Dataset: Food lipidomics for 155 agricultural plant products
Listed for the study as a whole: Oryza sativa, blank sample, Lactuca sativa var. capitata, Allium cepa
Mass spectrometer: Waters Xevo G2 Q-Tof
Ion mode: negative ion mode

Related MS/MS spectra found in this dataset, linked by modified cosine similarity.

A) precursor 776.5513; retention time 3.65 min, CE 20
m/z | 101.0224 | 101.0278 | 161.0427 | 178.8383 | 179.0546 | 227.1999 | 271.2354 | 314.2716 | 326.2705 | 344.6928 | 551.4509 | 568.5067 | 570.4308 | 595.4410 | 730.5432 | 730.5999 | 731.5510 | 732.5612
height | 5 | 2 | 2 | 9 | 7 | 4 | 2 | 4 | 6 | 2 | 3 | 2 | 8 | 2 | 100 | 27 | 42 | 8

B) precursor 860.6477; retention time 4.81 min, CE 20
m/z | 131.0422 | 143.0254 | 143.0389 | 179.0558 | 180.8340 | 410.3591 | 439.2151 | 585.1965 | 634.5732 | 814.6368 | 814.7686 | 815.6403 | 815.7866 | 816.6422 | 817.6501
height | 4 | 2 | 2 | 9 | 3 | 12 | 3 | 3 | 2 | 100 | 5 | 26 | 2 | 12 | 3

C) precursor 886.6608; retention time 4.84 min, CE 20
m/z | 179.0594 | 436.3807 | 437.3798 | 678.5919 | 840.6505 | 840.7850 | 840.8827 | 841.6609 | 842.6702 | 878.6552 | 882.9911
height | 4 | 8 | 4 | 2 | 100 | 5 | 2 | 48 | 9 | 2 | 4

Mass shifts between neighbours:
C vs B: delta m/z 26.0131, +C2H2
C vs A: delta m/z 110.1096, +C8H14

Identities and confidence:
B: Tentative: HexCer 40:1;O4 (C46H89NO10, [M+HCOO]-).
C: The ion is C49H92NO12-.
A: The ion is C41H78NO12-. (p = 0.99)
